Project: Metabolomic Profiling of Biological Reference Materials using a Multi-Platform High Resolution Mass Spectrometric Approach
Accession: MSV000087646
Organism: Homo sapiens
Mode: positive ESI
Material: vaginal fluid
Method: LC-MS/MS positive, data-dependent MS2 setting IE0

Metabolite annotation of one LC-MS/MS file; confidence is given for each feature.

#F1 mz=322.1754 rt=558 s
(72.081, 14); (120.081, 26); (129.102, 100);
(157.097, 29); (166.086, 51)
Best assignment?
Ion C16H24N3O4+, likely [M+H]+ of C16H23N3O4; structure open.
Peaks:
  72.081: C4H10N+
  120.081: C8H10N+
  129.102: C6H13N2O+
  157.097: C7H13N2O2+
  166.086: C9H12NO2+

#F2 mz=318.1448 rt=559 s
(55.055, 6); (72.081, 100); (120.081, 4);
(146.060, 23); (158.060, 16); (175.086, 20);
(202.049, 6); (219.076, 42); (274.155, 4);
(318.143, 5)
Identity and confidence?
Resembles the [M+H]+ spectrum of Val-trp (CC(C)C(N)C(=O)NC(Cc1c[nH]c2ccccc12)C(=O)O, m/z 304.1656); the precursor differs by +O -H2. That gives C16H19N3O4 ([M+H]+). The scaffold is a hypothesis.
Peaks:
  55.055: C4H7+
  72.081: C4H10N+
  120.081: C8H10N+
  146.060: C9H8NO+
  158.060: C10H8NO+
  202.049: C11H8NO3+
  219.076: C11H11N2O3+ (loss of C5H9NO)
  318.143: C16H20N3O4+ precursor

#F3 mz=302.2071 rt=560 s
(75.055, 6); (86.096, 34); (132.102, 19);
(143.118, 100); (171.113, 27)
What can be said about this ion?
Ion C14H28N3O4+, likely [M+H]+ of C14H27N3O4; structure open.
Chance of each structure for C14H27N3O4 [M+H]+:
  Gly-Ile-Ile, CCC(C)C(NC(=O)C(NC(=O)CN)C(C)CC)C(=O)O, p=0.17
  Gly-Leu-Ile, CCC(C)C(NC(=O)C(CC(C)C)NC(=O)CN)C(=O)O, p=0.05
  Gly-Ile-Leu, CCC(C)C(NC(=O)CN)C(=O)NC(CC(C)C)C(=O)O, p=0.04
  other, p=0.74
Peaks:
  75.055: C2H7N2O+
  86.096: C5H12N+
  132.102: C6H14NO2+
  143.118: C7H15N2O+
  171.113: C8H15N2O2+

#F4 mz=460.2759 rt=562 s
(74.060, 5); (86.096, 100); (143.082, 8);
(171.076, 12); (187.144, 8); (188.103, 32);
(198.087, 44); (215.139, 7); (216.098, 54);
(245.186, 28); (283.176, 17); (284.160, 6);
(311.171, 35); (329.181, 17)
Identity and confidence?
Ion C20H38N5O7+, likely [M+H]+ of C20H37N5O7; structure open.
Peaks:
  74.060: C3H8NO+
  86.096: C5H12N+
  143.082: C6H11N2O2+
  171.076: C7H11N2O3+
  187.144: C9H19N2O2+
  188.103: C7H14N3O3+
  198.087: C8H12N3O3+
  215.139: C10H19N2O3+
  216.098: C8H14N3O4+
  245.186: C12H25N2O3+
  283.176: C13H23N4O3+
  284.160: C13H22N3O4+
  311.171: C14H23N4O4+
  329.181: C14H25N4O5+

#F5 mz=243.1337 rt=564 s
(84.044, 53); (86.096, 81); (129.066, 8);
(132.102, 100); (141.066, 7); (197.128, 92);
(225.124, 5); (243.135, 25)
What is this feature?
Ion formula C11H19N2O4+; adduct and structure open. Likely class: Carboxylic acids and derivatives. May be an in-source fragment.
Peaks:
  84.044: C4H6NO+
  86.096: C5H12N+
  129.066: C5H9N2O2+
  132.102: C6H14NO2+
  141.066: C6H9N2O2+
  197.128: C10H17N2O2+ (loss of CH2O2)
  225.124: C11H17N2O3+ (loss of H2O)
  243.135: C11H19N2O4+ precursor

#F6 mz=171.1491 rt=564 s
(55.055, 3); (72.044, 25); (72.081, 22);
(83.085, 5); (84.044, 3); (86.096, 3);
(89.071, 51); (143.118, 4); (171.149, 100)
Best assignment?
Ion formula C9H19N2O+; adduct and structure open.
Peaks:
  55.055: C4H7+
  72.044: C3H6NO+ (loss of C6H13N)
  72.081: C4H10N+ (loss of C5H9NO)
  83.085: C6H11+ (loss of C3H8N2O)
  84.044: C4H6NO+ (loss of C5H13N)
  86.096: C5H12N+ (loss of C4H7NO)
  89.071: C3H9N2O+ (loss of C6H10)
  143.118: C7H15N2O+ (loss of C2H4)
  171.149: C9H19N2O+ precursor

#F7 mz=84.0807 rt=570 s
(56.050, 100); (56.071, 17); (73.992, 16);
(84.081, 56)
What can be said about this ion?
Ion C5H10N+, likely [M+H]+ of C5H9N; structure open.
Chance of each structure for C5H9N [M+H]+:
  Pentanenitrile, CCCCC#N, p=0.33
  2-Methylbutyronitrile, CCC(C)C#N, p=0.06
  1-methyl-1-azaspiro[2.2]pentane, CN1CC12CC2, p=0.04
  other, p=0.57
Peaks:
  56.050: C3H6N+ (loss of C2H4)
  84.081: C5H10N+ precursor

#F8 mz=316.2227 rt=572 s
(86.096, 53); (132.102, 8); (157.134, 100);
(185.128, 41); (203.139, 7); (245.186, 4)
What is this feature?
Ion C15H30N3O4+, likely [M+H]+ of C15H29N3O4; structure open.
Chance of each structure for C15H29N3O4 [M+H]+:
  Ala-Ile-Ile, CCC(C)C(NC(=O)C(NC(=O)C(C)N)C(C)CC)C(=O)O, p=0.08
  Ala-Ile-Leu, CCC(C)C(NC(=O)C(C)N)C(=O)NC(CC(C)C)C(=O)O, p=0.06
  Ala-Leu-Ile, CCC(C)C(NC(=O)C(CC(C)C)NC(=O)C(C)N)C(=O)O, p=0.05
  Ala-Leu-Leu, CC(C)CC(NC(=O)C(CC(C)C)NC(=O)C(C)N)C(=O)O, p=0.03
  other, p=0.78
Peaks:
  86.096: C5H12N+
  132.102: C6H14NO2+
  157.134: C8H17N2O+
  185.128: C9H17N2O2+
  203.139: C9H19N2O3+

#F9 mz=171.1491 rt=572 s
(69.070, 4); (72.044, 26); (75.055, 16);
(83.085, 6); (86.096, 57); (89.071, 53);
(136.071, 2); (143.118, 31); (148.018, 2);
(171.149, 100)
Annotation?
Ion C9H19N2O+, likely [M+H]+ of C9H18N2O; structure open.
Chance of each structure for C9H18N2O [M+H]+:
  3-Cyclohexyl-1,1-dimethylurea, CN(C)C(=O)NC1CCCCC1, p=0.17
  other, p=0.83
Peaks:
  69.070: C5H9+
  72.044: C3H6NO+ (loss of C6H13N)
  75.055: C2H7N2O+ (loss of C7H12)
  83.085: C6H11+ (loss of C3H8N2O)
  86.096: C5H12N+ (loss of C4H7NO)
  89.071: C3H9N2O+ (loss of C6H10)
  143.118: C7H15N2O+ (loss of C2H4)
  171.149: C9H19N2O+ precursor

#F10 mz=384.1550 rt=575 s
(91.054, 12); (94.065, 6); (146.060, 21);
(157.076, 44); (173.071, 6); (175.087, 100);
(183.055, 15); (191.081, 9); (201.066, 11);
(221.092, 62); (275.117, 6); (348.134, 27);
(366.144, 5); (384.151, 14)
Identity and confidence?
Ion C20H22N3O5+, likely [M+H]+ of C20H21N3O5; structure open. Likely class: Carboxylic acids and derivatives.
Peaks:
  91.054: C7H7+
  94.065: C6H8N+
  146.060: C9H8NO+
  157.076: C10H9N2+
  173.071: C10H9N2O+
  175.087: C10H11N2O+
  183.055: C11H7N2O+
  191.081: C10H11N2O2+
  201.066: C11H9N2O2+
  221.092: C11H13N2O3+
  275.117: C18H15N2O+
  348.134: C20H18N3O3+ (loss of 2 H2O)
  366.144: C20H20N3O4+ (loss of H2O)
  384.151: C20H22N3O5+ precursor

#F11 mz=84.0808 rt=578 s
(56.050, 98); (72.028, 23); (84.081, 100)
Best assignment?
Ion formula C5H10N+; adduct and structure open. May be an in-source fragment.
Peaks:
  56.050: C3H6N+ (loss of C2H4)
  84.081: C5H10N+ precursor

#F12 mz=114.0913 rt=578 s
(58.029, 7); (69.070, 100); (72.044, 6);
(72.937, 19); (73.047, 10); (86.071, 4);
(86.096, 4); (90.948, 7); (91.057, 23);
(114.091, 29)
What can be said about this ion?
Ion formula C6H12NO+; adduct and structure open.
Peaks:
  58.029: C2H4NO+ (loss of C4H8)
  69.070: C5H9+ (loss of CH3NO)
  72.044: C3H6NO+ (loss of C3H6)
  86.096: C5H12N+ (loss of CO)
  114.091: C6H12NO+ precursor
